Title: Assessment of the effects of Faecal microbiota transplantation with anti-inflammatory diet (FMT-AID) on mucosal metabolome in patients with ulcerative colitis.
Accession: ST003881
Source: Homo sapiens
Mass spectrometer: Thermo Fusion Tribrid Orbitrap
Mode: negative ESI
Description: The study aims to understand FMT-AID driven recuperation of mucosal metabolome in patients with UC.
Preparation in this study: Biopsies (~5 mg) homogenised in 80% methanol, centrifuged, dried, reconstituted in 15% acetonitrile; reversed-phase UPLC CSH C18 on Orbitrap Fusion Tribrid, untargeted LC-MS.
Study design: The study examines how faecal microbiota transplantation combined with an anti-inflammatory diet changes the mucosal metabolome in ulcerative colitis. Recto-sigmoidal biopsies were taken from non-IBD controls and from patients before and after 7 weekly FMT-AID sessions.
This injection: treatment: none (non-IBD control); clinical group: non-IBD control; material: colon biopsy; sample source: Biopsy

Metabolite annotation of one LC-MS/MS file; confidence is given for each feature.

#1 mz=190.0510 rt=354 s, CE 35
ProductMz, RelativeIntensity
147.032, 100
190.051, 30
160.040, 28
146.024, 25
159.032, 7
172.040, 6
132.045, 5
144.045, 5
Ion formula C10H8NO3-; adduct and structure open. Confidence 1.00.
Annotated peaks: 132.045: C8H6NO- loss of C2H2O2; 144.045: C9H6NO- loss of CH2O2; 147.032: C8H5NO2-•; 160.040: C9H6NO2- loss of CH2O; 172.040: C10H6NO2- loss of H2O; 190.051: C10H8NO3- (precursor)

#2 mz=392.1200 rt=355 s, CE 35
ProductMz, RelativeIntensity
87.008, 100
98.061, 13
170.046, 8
C15H22NO11-; most likely C15H23NO11 as [M-H]-. No structure assigned. Class: Organooxygen compounds. Confidence 0.91.
Possible structures for C15H23NO11 [M-H]- (probability): CC(=O)NC1C(O)CC(O)(C(=O)O)OC1C(O)C(COC(C)=O)OC(C)=O (18%); CC(=O)NC1C(O)CC(O)(C(=O)O)OC1C(OC(C)=O)C(O)COC(C)=O (12%); CC(=O)NC(C(O)CC(=O)C(=O)O)C(O)C(OC(C)=O)C(O)COC(C)=O (3%); something else (67%)
Annotated peaks: 87.008: C3H3O3-; 98.061: C5H8NO-; 170.046: C7H8NO4-

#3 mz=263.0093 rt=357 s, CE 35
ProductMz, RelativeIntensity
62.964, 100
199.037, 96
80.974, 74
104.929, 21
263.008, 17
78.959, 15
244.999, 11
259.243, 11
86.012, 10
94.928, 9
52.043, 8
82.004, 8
Tentative composition C5H13O8P2-. Confidence 0.89.
Annotated peaks: 78.959: O3P- loss of C5H13O5P; 80.974: H2O3P- loss of C5H11O5P; 244.999: C5H11O7P2- loss of H2O; 263.008: C5H13O8P2- (precursor)

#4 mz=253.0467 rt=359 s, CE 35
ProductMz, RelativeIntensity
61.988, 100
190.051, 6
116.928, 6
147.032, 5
Ion formula C10H9N2O6-; adduct and structure open. Confidence 0.99.

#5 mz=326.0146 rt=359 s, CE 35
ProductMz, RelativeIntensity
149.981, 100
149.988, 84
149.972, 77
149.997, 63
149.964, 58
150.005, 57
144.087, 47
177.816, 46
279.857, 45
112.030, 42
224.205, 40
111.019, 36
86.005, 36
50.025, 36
Not annotated.

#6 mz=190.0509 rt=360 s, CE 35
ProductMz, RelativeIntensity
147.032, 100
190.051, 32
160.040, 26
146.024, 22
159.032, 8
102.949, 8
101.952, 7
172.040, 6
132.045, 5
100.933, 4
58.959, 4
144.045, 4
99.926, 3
Ion formula C10H8NO3-; adduct and structure open. Confidence 1.00.
Annotated peaks: 132.045: C8H6NO- loss of C2H2O2; 147.032: C8H5NO2-•; 160.040: C9H6NO2- loss of CH2O; 172.040: C10H6NO2- loss of H2O; 190.051: C10H8NO3- (precursor)

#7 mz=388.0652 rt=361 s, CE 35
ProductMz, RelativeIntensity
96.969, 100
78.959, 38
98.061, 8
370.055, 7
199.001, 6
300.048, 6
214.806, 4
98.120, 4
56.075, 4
Ion formula C11H19NO12P-; adduct and structure open. Confidence 1.00.
Annotated peaks: 78.959: O3P-; 96.969: H2O4P-; 98.061: C5H8NO-; 199.001: C4H8O7P- loss of C7H11NO5; 300.048: C8H15NO9P- loss of C3H4O3

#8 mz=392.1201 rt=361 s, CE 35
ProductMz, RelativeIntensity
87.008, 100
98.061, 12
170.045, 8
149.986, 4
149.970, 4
C15H22NO11-; most likely C15H23NO11 as [M-H]-. No structure assigned. Class: Organooxygen compounds. Confidence 0.91.
Possible structures for C15H23NO11 [M-H]- (probability): CC(=O)NC1C(O)CC(O)(C(=O)O)OC1C(O)C(COC(C)=O)OC(C)=O (18%); CC(=O)NC1C(O)CC(O)(C(=O)O)OC1C(OC(C)=O)C(O)COC(C)=O (12%); CC(=O)NC(C(O)CC(=O)C(=O)O)C(O)C(OC(C)=O)C(O)COC(C)=O (3%); something else (67%)
Annotated peaks: 87.008: C3H3O3-; 98.061: C5H8NO-; 170.045: C7H8NO4-

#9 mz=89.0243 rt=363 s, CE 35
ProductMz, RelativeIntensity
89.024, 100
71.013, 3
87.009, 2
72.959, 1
Ion formula C3H5O3-; adduct and structure open. Confidence 0.92.
Possible structures for C3H6O3 [M-H]- (probability): Dihydroxyacetone, O=C(CO)CO (29%); 1,1-dihydroxypropan-2-one, CC(=O)C(O)O (4%); Lactic acid, CC(O)C(=O)O (4%); something else (63%)
Annotated peaks: 71.013: C3H3O2- loss of H2O; 89.024: C3H5O3- (precursor)

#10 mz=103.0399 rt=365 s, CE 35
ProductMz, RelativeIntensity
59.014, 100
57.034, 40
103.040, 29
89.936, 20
Ion formula C4H7O3-; adduct and structure open. Confidence 0.98.
Annotated peaks: 57.034: C3H5O- loss of CH2O2; 59.014: C2H3O2- loss of C2H4O; 103.040: C4H7O3- (precursor)

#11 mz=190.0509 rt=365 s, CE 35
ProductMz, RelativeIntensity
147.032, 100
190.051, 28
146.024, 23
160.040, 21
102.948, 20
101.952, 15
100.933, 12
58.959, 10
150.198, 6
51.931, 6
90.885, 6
Ion formula C10H8NO3-; adduct and structure open. Confidence 0.93.
Annotated peaks: 147.032: C8H5NO2-•; 160.040: C9H6NO2- loss of CH2O; 190.051: C10H8NO3- (precursor)

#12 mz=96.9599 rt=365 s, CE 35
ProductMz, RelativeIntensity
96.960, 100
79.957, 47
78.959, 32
Ion formula HO4S-; adduct and structure open. May be an in-source fragment. Confidence 0.94.
